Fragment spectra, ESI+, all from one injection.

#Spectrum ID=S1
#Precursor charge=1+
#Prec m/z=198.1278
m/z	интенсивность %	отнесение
73.996	2.4
74.097	12.9
91.054	100.0	C7H7+
95.038	3.3
174.985	15.8
181.101	5.1	C14H13+
198.128	5.5	C14H16N+ (precursor)
$$$$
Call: Ion formula C14H16N+; adduct and structure open. Class: Benzene and substituted derivatives. (p = 1.00). Retention 167 s.

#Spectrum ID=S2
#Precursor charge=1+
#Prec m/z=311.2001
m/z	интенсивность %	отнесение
59.051	6.5
85.065	37.0	C5H9O+
173.095	6.4	C12H13O+
269.186	7.5
293.189	11.2	C21H25O+
311.201	100.0	C21H27O2+ (precursor)
$$$$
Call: Ion formula C21H27O2+; adduct and structure open. (p = 0.99). Retention 172 s.
Candidates, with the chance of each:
  CC(=O)C1CCC2=C3C=CC4=CC(=O)CCC4(C)C3CCC21C as [M+H]+ 0.25
  COc1ccc2c(c1)CCC1C2=CCC2(C)C(C(C)=O)CCC12 as [M+H]+ 0.05
  CC(=O)C1CCC2C3C=CC4=CC(=O)CCC4(C)C3C(O)CC12C as [M+H-H2O]+ 0.04
  none of these 0.66

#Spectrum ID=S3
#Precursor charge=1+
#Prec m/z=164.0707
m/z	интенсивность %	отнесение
72.937	10.4
80.945	2.4
90.948	2.6
91.054	3.1
100.024	3.5
113.964	21.0
123.955	4.8
131.974	2.9
136.076	100.0	C8H10NO+
139.981	3.6
140.030	4.3
140.982	2.4
164.070	28.3	C9H10NO2+ (precursor)
$$$$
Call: Ion formula C9H10NO2+; adduct and structure open. (p = 0.98). Retention 189 s.
Candidates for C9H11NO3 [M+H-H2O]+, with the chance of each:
  Tyrosine, NC(Cc1ccc(O)cc1)C(=O)O 0.15
  2-(2-imino-6-oxocyclohexylidene)propanoic acid, CC(C(=O)O)=C1C(=N)CCCC1=O 0.05
  CC(=O)c1c(CO)cnc(C)c1O 0.04
  3-Hydroxyphenylalanine, NC(Cc1cccc(O)c1)C(=O)O 0.03
  none of these 0.73

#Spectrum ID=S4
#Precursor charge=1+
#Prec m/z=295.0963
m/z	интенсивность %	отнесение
66.895	1.0
68.036	1.0
211.074	1.6
213.053	1.4
221.096	2.6	C16H13O+
225.091	17.5	C15H13O2+
249.091	7.3	C17H13O2+
253.086	30.9	C16H13O3+
254.089	1.8
254.961	1.3
267.101	18.0	C17H15O3+
277.085	8.9	C18H13O3+
295.096	100.0	C18H15O4+ (precursor)
$$$$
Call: Ion formula C18H15O4+; adduct and structure open. (p = 1.00). Retention 204 s.

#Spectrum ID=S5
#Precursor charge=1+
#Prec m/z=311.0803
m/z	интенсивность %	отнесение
52.948	2.7
108.044	36.4	C6H6NO+
141.895	3.6
155.069	3.4
156.011	66.8	C6H6NO2S+ (*S(=O)(=O)c1ccc(N)cc1)
156.077	76.9	C6H10N3O2+ (*Nc1cc(OC)nc(OC)n1)
218.022	5.8
230.081	4.2
245.103	21.9	C12H13N4O2+
311.080	100.0	C12H15N4O4S+ (precursor)
$$$$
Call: Putatively Sulfadimethoxine (C12H14N4O4S, [M+H]+): COc1cc(NS(=O)(=O)c2ccc(N)cc2)nc(OC)n1. Retention 227 s.

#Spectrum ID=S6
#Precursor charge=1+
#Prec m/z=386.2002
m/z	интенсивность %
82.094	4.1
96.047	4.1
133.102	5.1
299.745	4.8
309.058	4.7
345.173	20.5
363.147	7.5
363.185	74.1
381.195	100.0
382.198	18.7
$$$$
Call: Unknown. Retention 245 s.

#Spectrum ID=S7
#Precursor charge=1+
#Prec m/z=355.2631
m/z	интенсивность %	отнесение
50.971	3.6
78.948	4.0
81.070	17.7	C6H9+
93.070	5.1	C7H9+
105.069	4.7	C8H9+
107.086	5.7	C8H11+
119.086	6.1	C9H11+
121.101	7.4	C9H13+
131.085	5.4	C10H11+
145.101	10.7	C11H13+
159.117	20.2	C12H15+
161.132	5.1	C12H17+
213.163	11.0	C16H21+
254.200	5.0
355.262	100.0	C24H35O2+ (precursor)
$$$$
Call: Ion formula C24H35O2+; adduct and structure open. (p = 1.00). Retention 247 s.

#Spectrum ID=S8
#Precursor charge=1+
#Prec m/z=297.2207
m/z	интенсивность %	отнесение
81.070	2.1	C6H9+
85.065	11.7	C5H9O+
95.086	2.4	C7H11+
105.070	1.4	C8H9+
107.085	2.2	C8H11+
113.096	2.1	C7H13O+
119.085	2.0	C9H11+
121.101	1.4	C9H13+
131.085	4.9	C10H11+
145.101	4.4	C11H13+
147.117	2.5	C11H15+
157.101	11.2	C12H13+
159.117	4.5	C12H15+
169.101	1.4	C13H13+
171.117	7.6	C13H15+
173.132	4.8	C13H17+
183.117	4.1	C14H15+
185.133	7.0	C14H17+
195.116	1.4	C15H15+
197.132	6.8	C15H17+
204.933	1.4
209.133	2.0	C16H17+
211.148	1.6	C16H19+
215.143	16.0	C15H19O+
223.148	6.7	C17H19+
227.145	1.3
229.159	2.2	C16H21O+
232.928	2.4
237.163	3.9	C18H21+
239.179	1.5	C18H23+
241.158	6.0	C17H21O+
250.939	1.7
253.195	1.4	C19H25+
279.210	21.8	C21H27+
280.213	2.5
297.220	100.0	C21H29O+ (precursor)
$$$$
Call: Ion formula C21H29O+; adduct and structure open. (p = 0.96). Retention 251 s.

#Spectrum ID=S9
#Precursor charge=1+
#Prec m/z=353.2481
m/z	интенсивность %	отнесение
60.086	4.3
134.952	6.3
143.085	5.8	C11H11+
157.101	10.3	C12H13+
163.111	6.9	C11H15O+
197.132	11.0	C15H17+
199.148	8.8	C15H19+
239.179	5.9	C18H23+
253.156	6.3
335.237	21.6	C24H31O+
348.287	6.0
353.248	100.0	C24H33O2+ (precursor)
$$$$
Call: Best ion formula, uncertain: C24H33O2+. (p = 0.54). Retention 251 s.

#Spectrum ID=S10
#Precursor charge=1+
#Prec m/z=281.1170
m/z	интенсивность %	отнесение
105.070	4.8	C8H9+
107.049	6.2	C7H7O+
121.065	1.6
133.065	100.0	C9H9O+
134.068	4.2
135.044	1.6
149.060	8.4	C9H9O2+
235.112	2.4
245.096	7.0	C18H13O+
263.106	14.8	C18H15O2+
264.111	1.8
281.117	16.7	C18H17O3+ (precursor)
$$$$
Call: Ion formula C18H17O3+; adduct and structure open. (p = 0.98). Retention 255 s.

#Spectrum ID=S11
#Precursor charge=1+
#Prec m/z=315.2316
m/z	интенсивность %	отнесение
81.070	12.2	C6H9+
93.070	9.6	C7H9+
95.086	16.5	C7H11+
97.101	4.2	C7H13+
105.070	7.2	C8H9+
107.085	16.3	C8H11+
109.101	17.2	C8H13+
119.085	11.1	C9H11+
121.101	14.3	C9H13+
123.117	8.6	C9H15+
131.085	5.6	C10H11+
133.101	10.7	C10H13+
135.117	11.5	C10H15+
139.075	4.4	C8H11O2+
145.101	11.1	C11H13+
147.117	13.9	C11H15+
149.132	9.0	C11H17+
153.091	5.1	C9H13O2+
157.101	4.5	C12H13+
159.117	9.9	C12H15+
161.132	17.0	C12H17+
163.148	6.4	C12H19+
171.117	4.5	C13H15+
173.132	9.9	C13H17+
175.148	13.3	C13H19+
185.133	4.8	C14H17+
199.148	5.5	C15H19+
219.139	2.4	C14H19O2+
227.179	2.5	C17H23+
229.195	4.5	C17H25+
253.195	2.4	C19H25+
255.210	29.4	C19H27+
269.226	2.5	C20H29+
273.221	3.8	C19H29O+
297.221	12.6	C21H29O+
315.231	100.0	C21H31O2+ (precursor)
$$$$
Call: Ion formula C21H31O2+; adduct and structure open. (p = 1.00). Retention 256 s.

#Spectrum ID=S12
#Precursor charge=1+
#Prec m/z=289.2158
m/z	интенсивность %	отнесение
55.055	5.9	C4H7+
67.055	5.0	C5H7+
81.070	27.0	C6H9+
90.977	23.6
93.070	19.7	C7H9+
95.086	37.5	C7H11+
97.101	25.2	C7H13+
105.070	20.6	C8H9+
107.085	37.1	C8H11+
109.101	19.4	C8H13+
119.086	18.5	C9H11+
121.101	29.7	C9H13+
123.117	19.3	C9H15+
131.086	5.4	C10H11+
133.101	37.6	C10H13+
135.117	30.0	C10H15+
145.101	12.5	C11H13+
147.117	21.6	C11H15+
149.132	56.5	C11H17+
159.117	12.7	C12H15+
161.133	16.3	C12H17+
165.091	5.0	C10H13O2+
173.132	13.8	C13H17+
175.148	6.8	C13H19+
179.106	12.9	C11H15O2+
187.148	5.6	C14H19+
193.122	16.8	C12H17O2+
205.123	5.3	C13H17O2+
207.138	12.2	C13H19O2+
219.138	10.7	C14H19O2+
229.195	93.1	C17H25+
230.199	6.2
253.195	5.0	C19H25+
267.058	6.1
271.206	11.2	C19H27O+
289.216	100.0	C19H29O2+ (precursor)
$$$$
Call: Ion formula C19H29O2+; adduct and structure open. (p = 1.00). Retention 256 s.
Candidates, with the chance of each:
  Oxandrolone, CC12COC(=O)CC1CCC1C2CCC2(C)C1CCC2(C)O as [M+H-H2O]+ 0.14
  CC1(C)CCC2=C1CCC1C2CCC2CC(=O)OCC21C as [M+H]+ 0.09
  none of these 0.77

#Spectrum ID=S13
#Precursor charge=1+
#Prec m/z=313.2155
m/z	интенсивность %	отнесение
55.055	3.3	C4H7+
69.070	2.5
81.070	11.8	C6H9+
85.065	10.2	C5H9O+
93.070	3.4	C7H9+
95.085	11.8	C7H11+
101.060	3.1	C5H9O2+
105.070	3.0	C8H9+
109.101	9.3	C8H13+
119.086	64.7	C9H11+
121.101	10.4	C9H13+
127.075	2.7
131.085	8.9	C10H11+
133.101	61.8	C10H13+
143.085	6.6	C11H11+
145.101	29.1	C11H13+
147.117	2.9	C11H15+
156.093	6.3
157.101	41.4	C12H13+
159.117	34.7	C12H15+
163.112	2.5
171.117	70.6	C13H15+
172.120	2.7
173.132	18.1	C13H17+
181.123	4.0	C11H17O2+
183.117	7.7	C14H15+
185.132	28.1	C14H17+
187.149	3.0	C14H19+
197.132	4.1	C15H17+
199.148	28.9	C15H19+
212.156	2.9
213.164	9.1	C16H21+
221.131	2.7
277.193	4.9
295.205	4.3	C21H27O+
313.216	100.0	C21H29O2+ (precursor)
$$$$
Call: Best ion formula, uncertain: C21H29O2+. (p = 0.81). Retention 271 s.

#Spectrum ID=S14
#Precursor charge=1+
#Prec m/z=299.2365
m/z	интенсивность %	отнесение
81.070	9.3	C6H9+
85.065	16.7	C5H9O+
95.086	5.3	C7H11+
109.101	4.8	C8H13+
110.918	3.5
131.085	4.4	C10H11+
133.101	5.2	C10H13+
135.117	5.3	C10H15+
145.101	22.6	C11H13+
147.117	5.0	C11H15+
149.134	4.9
159.117	9.7	C12H15+
165.903	4.2
171.117	4.7	C13H15+
187.148	5.7	C14H19+
192.210	4.3
199.149	8.1
225.163	4.3	C17H21+
241.195	5.2	C18H25+
271.205	100.0	C19H27O+
272.209	9.3
281.226	52.9	C21H29+
282.229	5.2
299.236	83.0	C21H31O+ (precursor)
$$$$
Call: Ion formula C21H31O+; adduct and structure open. Class: Steroids and steroid derivatives. (p = 1.00). Retention 278 s.
Candidates, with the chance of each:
  5beta-pregnan-3,20-dione, CC(=O)C1CCC2C3CCC4CC(=O)CCC4(C)C3CCC12C as [M+H-H2O]+ 0.36
  CC1=CCC2=C3CCC4CC(=O)CCC4(C)C3CCC2(C)C1 as [M+H]+ 0.04
  C=C=C1CCC2C3CC=C4CC(O)CCC4(C)C3CCC12C as [M+H]+ 0.04
  none of these 0.56

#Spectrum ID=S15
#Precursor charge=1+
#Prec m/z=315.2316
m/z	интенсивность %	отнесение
81.070	7.2	C6H9+
85.065	5.5	C5H9O+
93.070	5.5	C7H9+
95.085	14.3	C7H11+
105.070	5.7	C8H9+
107.085	9.9	C8H11+
109.101	9.4	C8H13+
119.086	9.5	C9H11+
121.101	9.7	C9H13+
123.080	7.0	C8H11O+
131.085	4.0	C10H11+
133.101	10.2	C10H13+
135.117	6.0	C10H15+
145.101	8.6	C11H13+
147.117	11.1	C11H15+
149.133	5.3	C11H17+
157.101	3.5	C12H13+
159.117	8.7	C12H15+
161.133	7.3	C12H17+
171.117	5.6	C13H15+
173.132	6.6	C13H17+
175.148	3.9	C13H19+
183.117	3.4	C14H15+
185.133	6.0	C14H17+
187.148	6.1	C14H19+
197.132	4.2	C15H17+
199.148	6.0	C15H19+
213.163	3.4	C16H21+
225.165	3.3	C17H21+
253.195	5.1	C19H25+
255.210	23.7	C19H27+
273.221	14.7	C19H29O+
279.210	6.1	C21H27+
297.221	31.2	C21H29O+
298.224	4.0
315.232	100.0	C21H31O2+ (precursor)
$$$$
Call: Ion formula C21H31O2+; adduct and structure open. (p = 1.00). Retention 288 s.

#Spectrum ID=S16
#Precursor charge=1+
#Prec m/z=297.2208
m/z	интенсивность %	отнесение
81.070	4.8	C6H9+
85.065	14.1	C5H9O+
93.070	3.8	C7H9+
95.086	8.3	C7H11+
107.086	8.7	C8H11+
109.101	6.3	C8H13+
119.086	6.3	C9H11+
121.101	9.4	C9H13+
131.086	5.4	C10H11+
133.102	7.2	C10H13+
143.085	3.7	C11H11+
145.101	7.5	C11H13+
147.116	4.5	C11H15+
157.102	7.4	C12H13+
159.117	7.6	C12H15+
169.101	4.1	C13H13+
171.117	18.3	C13H15+
173.133	5.1	C13H17+
183.116	7.8	C14H15+
185.133	5.2	C14H17+
187.148	3.7	C14H19+
197.132	7.2	C15H17+
199.148	4.1	C15H19+
209.133	4.4	C16H17+
211.148	3.3	C16H19+
213.163	3.5	C16H21+
223.148	7.3	C17H19+
227.144	6.6	C16H19O+
232.928	3.7
239.179	7.4	C18H23+
241.158	7.2	C17H21O+
251.179	3.3	C19H23+
253.194	11.4	C19H25+
255.210	5.7	C19H27+
279.210	13.4	C21H27+
297.221	100.0	C21H29O+ (precursor)
$$$$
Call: Ion formula C21H29O+; adduct and structure open. (p = 0.96). Retention 288 s.

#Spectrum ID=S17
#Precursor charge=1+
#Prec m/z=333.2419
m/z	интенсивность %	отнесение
71.050	7.5	C4H7O+
81.070	18.9	C6H9+
85.065	27.1	C5H9O+
93.070	20.8	C7H9+
95.085	67.8	C7H11+
105.070	24.1	C8H9+
107.085	60.5	C8H11+
109.101	49.2	C8H13+
113.096	7.4	C7H13O+
119.085	38.7	C9H11+
121.101	38.3	C9H13+
123.117	9.0	C9H15+
133.101	30.1	C10H13+
135.117	27.9	C10H15+
145.101	19.0	C11H13+
147.117	94.5	C11H15+
149.133	21.8	C11H17+
153.091	17.2	C9H13O2+
159.117	16.7	C12H15+
161.133	30.1	C12H17+
165.127	8.5	C11H17O+
171.117	9.6	C13H15+
173.132	29.0	C13H17+
175.148	20.5	C13H19+
183.117	7.5	C14H15+
187.148	16.1	C14H19+
199.148	8.8	C15H19+
215.144	8.3	C15H19O+
253.195	9.1	C19H25+
255.210	30.7	C19H27+
273.220	36.7	C19H29O+
279.211	9.6	C21H27+
297.221	55.4	C21H29O+
315.231	100.0	C21H31O2+
316.236	18.6
333.241	45.7	C21H33O3+ (precursor)
$$$$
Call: C21H33O3+; most likely C21H32O3 as [M+H]+. No structure assigned. (p = 0.87). Retention 303 s.
Candidates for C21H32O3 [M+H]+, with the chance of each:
  Alfaxalone, CC(=O)C1CCC2C3CCC4CC(O)CCC4(C)C3C(=O)CC12C 0.24
  CC(=O)C1CCC2C3CCC4CCC(O)CC4(C)C3C(=O)CC12C 0.06
  CC(=O)C1CCC2C3CCC4CCCC(O)C4(C)C3C(=O)CC12C 0.05
  CC(=O)C1CCC2C3CCC4CC(O)C(=O)CC4(C)C3CCC12C 0.05
  CC(=O)C1CCC2(C)C(CCC3C4CCC(=O)OC4(C)CCC32)C1 (in silico) 0.03
  none of these 0.57

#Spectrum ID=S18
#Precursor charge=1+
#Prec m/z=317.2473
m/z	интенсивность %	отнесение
81.070	3.9	C6H9+
85.065	3.2	C5H9O+
93.070	3.1	C7H9+
95.086	5.1	C7H11+
105.070	2.3	C8H9+
107.086	6.0	C8H11+
109.101	3.3	C8H13+
119.086	2.7	C9H11+
121.101	4.3	C9H13+
123.117	1.3	C9H15+
131.085	1.7	C10H11+
133.101	3.4	C10H13+
135.117	6.0	C10H15+
137.096	2.0	C9H13O+
145.101	2.7	C11H13+
147.117	5.0	C11H15+
149.132	17.2	C11H17+
151.112	2.3	C10H15O+
157.100	1.0	C12H13+
159.117	3.6	C12H15+
161.132	8.3	C12H17+
163.112	1.1	C11H15O+
163.148	1.3	C12H19+
173.133	2.7	C13H17+
175.148	3.9	C13H19+
177.127	1.6	C12H17O+
185.133	1.6	C14H17+
189.127	1.6	C13H17O+
199.148	2.4	C15H19+
201.164	1.2	C15H21+
211.148	1.4
225.164	1.4
255.211	1.3	C19H27+
281.226	9.3	C21H29+
299.237	4.8	C21H31O+
317.247	100.0	C21H33O2+ (precursor)
$$$$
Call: C21H33O2+; most likely C21H32O2 as [M+H]+. No structure assigned. (p = 0.94). Retention 306 s.
Candidates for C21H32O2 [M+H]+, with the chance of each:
  CC(=O)C1=CCC2C3CCC4CC(O)CCC4(C)C3CCC12C 0.30
  CC(=O)C1CC(=O)C2C3CCC4CCCCC4(C)C3CCC12C 0.04
  none of these 0.66

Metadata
Organism or sample type: Rattus
Acquired on: Q Exactive
Preparation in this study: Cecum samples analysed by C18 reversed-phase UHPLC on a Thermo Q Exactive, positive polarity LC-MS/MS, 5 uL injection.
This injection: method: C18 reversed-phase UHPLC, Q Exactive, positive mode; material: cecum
Title: SEED - Rat Cecum
Accession: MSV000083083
